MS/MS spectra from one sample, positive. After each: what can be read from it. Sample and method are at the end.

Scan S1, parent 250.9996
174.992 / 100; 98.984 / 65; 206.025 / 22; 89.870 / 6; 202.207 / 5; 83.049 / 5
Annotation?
Unassigned. Eluted at 748 s.

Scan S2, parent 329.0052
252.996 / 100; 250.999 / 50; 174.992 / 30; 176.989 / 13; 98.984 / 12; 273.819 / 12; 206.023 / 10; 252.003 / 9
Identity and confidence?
Not annotated. Eluted at 749 s.

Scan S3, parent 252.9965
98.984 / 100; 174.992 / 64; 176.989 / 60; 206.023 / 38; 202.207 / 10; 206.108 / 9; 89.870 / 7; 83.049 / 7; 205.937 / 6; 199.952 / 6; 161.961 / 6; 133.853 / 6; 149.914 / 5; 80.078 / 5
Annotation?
No confident match or formula. Eluted at 750 s.

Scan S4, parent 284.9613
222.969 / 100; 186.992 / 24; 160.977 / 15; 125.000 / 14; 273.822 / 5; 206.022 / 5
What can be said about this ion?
Level 2: Tris(2-chloroethyl) phosphate | C6H12Cl3O4P | [M+H]+ | O=P(OCCCl)(OCCCl)OCCCl. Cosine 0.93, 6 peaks. Eluted at 752 s.

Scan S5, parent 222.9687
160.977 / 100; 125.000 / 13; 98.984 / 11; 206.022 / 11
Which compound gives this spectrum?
Ion formula C4H10Cl2O4P+; adduct and structure open. Possibly formed in the source. Confidence 0.95. Eluted at 753 s.

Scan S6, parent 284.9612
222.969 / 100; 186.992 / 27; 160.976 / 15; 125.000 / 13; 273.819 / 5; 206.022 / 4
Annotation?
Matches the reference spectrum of Tris(2-chloroethyl) phosphate. Formula C6H12Cl3O4P, ion [M+H]+, structure P(=O)(OCCCl)(OCCCl)OCCCl. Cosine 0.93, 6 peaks. Eluted at 757 s.

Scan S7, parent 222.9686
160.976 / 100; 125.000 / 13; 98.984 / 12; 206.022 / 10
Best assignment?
Ion formula C4H10Cl2O4P+; adduct and structure open. Possibly formed in the source. Confidence 0.95. Eluted at 758 s.

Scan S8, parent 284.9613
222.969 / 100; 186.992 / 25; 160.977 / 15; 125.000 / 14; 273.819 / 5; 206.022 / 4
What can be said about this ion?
Neutral formula C6H12Cl3O4P ([M+H]+); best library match Tris(2-chloroethyl) phosphate, SMILES O=P(OCCCl)(OCCCl)OCCCl. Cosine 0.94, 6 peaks. Eluted at 762 s.

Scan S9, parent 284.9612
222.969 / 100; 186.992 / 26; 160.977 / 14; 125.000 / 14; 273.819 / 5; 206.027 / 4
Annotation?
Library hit: Tris(2-chloroethyl) phosphate; C6H12Cl3O4P; [M+H]+; O=P(OCCCl)(OCCCl)OCCCl. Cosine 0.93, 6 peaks. Eluted at 767 s.

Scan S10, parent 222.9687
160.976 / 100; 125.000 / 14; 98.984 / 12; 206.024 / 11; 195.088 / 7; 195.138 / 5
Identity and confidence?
Ion formula C4H10Cl2O4P+; adduct and structure open. Possibly formed in the source. Confidence 0.95. Eluted at 768 s.

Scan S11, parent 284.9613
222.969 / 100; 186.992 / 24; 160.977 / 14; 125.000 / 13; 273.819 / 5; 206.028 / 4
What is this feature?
Level 2: Tris(2-chloroethyl) phosphate | C6H12Cl3O4P | [M+H]+ | O(CCCl)P(=O)(OCCCl)OCCCl. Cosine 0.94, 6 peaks. Eluted at 772 s.

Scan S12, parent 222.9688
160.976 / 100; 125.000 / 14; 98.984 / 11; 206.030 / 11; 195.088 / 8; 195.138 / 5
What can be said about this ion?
Ion formula C4H10Cl2O4P+; adduct and structure open. Possibly formed in the source. Confidence 0.95. Eluted at 773 s.

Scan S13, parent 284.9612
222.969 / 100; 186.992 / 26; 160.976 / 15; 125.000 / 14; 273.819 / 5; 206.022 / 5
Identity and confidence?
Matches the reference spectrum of Tris(2-chloroethyl) phosphate. Formula C6H12Cl3O4P, ion [M+H]+, structure O=P(OCCCl)(OCCCl)OCCCl. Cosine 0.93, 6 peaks. Eluted at 777 s.

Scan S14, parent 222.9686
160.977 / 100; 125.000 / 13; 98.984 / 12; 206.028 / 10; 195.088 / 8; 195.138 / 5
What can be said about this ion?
Ion formula C4H10Cl2O4P+; adduct and structure open. Possibly formed in the source. Confidence 0.95. Eluted at 779 s.

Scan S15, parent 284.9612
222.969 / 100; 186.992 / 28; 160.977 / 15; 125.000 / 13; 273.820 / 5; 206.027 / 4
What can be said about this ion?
Neutral formula C6H12Cl3O4P ([M+H]+); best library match Tris(2-chloroethyl) phosphate, SMILES O=P(OCCCl)(OCCCl)OCCCl. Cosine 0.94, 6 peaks. Eluted at 782 s.

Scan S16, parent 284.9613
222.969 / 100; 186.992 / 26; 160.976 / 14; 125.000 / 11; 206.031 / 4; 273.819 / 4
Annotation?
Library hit: Tris(2-chloroethyl) phosphate; C6H12Cl3O4P; [M+H]+; O=P(OCCCl)(OCCCl)OCCCl. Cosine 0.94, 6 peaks. Eluted at 787 s.

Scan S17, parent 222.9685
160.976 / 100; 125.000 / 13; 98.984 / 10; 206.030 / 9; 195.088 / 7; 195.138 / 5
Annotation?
Ion formula C4H10Cl2O4P+; adduct and structure open. Possibly formed in the source. Confidence 0.95. Eluted at 789 s.

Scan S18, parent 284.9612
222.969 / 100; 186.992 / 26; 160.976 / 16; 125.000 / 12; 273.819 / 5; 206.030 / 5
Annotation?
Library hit: Tris(2-chloroethyl) phosphate; C6H12Cl3O4P; [M+H]+; O=P(OCCCl)(OCCCl)OCCCl. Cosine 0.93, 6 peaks. Eluted at 792 s.

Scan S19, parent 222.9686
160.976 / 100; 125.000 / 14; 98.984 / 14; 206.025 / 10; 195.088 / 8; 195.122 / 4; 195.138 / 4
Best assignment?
Ion formula C4H10Cl2O4P+; adduct and structure open. Possibly formed in the source. Confidence 0.95. Eluted at 794 s.

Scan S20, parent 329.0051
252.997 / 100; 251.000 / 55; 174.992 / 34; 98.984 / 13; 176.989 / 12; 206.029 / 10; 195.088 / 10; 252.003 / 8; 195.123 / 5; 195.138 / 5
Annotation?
Not annotated. Eluted at 805 s.

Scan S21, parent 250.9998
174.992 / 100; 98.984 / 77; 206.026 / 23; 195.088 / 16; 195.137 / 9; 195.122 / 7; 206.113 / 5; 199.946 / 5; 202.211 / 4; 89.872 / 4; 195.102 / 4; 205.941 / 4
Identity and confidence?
Ion formula C6H14Cl2O4P+; adduct and structure open. Possibly formed in the source. Confidence 0.96. Eluted at 812 s.

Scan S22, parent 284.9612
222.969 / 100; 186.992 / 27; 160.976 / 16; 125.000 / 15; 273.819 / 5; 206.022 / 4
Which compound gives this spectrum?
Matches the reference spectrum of Tris(2-chloroethyl) phosphate. Formula C6H12Cl3O4P, ion [M+H]+, structure O=P(OCCCl)(OCCCl)OCCCl. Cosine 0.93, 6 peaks. Eluted at 824 s.

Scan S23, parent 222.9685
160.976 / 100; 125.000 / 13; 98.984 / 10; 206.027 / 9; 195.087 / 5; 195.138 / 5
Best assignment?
Ion formula C4H10Cl2O4P+; adduct and structure open. Possibly formed in the source. Confidence 0.95. Eluted at 825 s.

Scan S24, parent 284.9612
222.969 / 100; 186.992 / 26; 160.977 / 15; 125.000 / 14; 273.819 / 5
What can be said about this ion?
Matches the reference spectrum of Tris(2-chloroethyl) phosphate. Formula C6H12Cl3O4P, ion [M+H]+, structure O=P(OCCCl)(OCCCl)OCCCl. Eluted at 829 s.

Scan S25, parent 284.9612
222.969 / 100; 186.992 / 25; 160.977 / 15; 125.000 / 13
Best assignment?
Level 2: Tris(2-chloroethyl) phosphate | C6H12Cl3O4P | [M+H]+ | O=P(OCCCl)(OCCCl)OCCCl. Eluted at 834 s.

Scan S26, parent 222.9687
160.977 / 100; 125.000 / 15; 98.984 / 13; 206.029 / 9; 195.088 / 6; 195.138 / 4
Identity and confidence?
Ion formula C4H10Cl2O4P+; adduct and structure open. Possibly formed in the source. Confidence 0.95. Eluted at 835 s.

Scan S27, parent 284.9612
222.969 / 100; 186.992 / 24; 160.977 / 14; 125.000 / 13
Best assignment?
Level 2: Tris(2-chloroethyl) phosphate | C6H12Cl3O4P | [M+H]+ | O=P(OCCCl)(OCCCl)OCCCl. Eluted at 839 s.

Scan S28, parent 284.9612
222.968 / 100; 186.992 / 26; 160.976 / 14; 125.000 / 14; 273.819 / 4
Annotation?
Neutral formula C6H12Cl3O4P ([M+H]+); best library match Tris(2-chloroethyl) phosphate, SMILES O=P(OCCCl)(OCCCl)OCCCl. Regioisomers cannot be ruled out by MS2. Eluted at 845 s.

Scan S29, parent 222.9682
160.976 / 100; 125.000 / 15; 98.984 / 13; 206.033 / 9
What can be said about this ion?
Ion formula C4H10Cl2O4P+; adduct and structure open. Possibly formed in the source. Confidence 0.95. Eluted at 846 s.

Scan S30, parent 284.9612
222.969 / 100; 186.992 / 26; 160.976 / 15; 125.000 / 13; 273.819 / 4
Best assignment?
[M+H]+, C6H12Cl3O4P, O=P(OCCCl)(OCCCl)OCCCl, Tris(2-chloroethyl) phosphate [level 2]. Eluted at 850 s.

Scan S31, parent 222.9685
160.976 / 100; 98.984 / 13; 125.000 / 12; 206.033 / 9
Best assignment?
Ion formula C4H10Cl2O4P+; adduct and structure open. Possibly formed in the source. Confidence 0.95. Eluted at 851 s.

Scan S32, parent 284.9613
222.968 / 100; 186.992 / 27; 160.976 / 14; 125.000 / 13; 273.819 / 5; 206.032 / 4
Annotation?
Neutral formula C6H12Cl3O4P ([M+H]+); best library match Tris(2-chloroethyl) phosphate, SMILES O=P(OCCCl)(OCCCl)OCCCl. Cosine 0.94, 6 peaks. Eluted at 855 s.

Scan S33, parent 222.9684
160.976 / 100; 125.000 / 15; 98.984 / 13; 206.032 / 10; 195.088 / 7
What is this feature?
Ion formula C4H10Cl2O4P+; adduct and structure open. Possibly formed in the source. Confidence 0.95. Eluted at 857 s.

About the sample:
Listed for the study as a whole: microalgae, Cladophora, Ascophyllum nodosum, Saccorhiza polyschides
MS platform: LTQ Orbitrap
Strain: CCAP 1388-6
Extract: ethyl acetate
Material: microalgal culture extract
Data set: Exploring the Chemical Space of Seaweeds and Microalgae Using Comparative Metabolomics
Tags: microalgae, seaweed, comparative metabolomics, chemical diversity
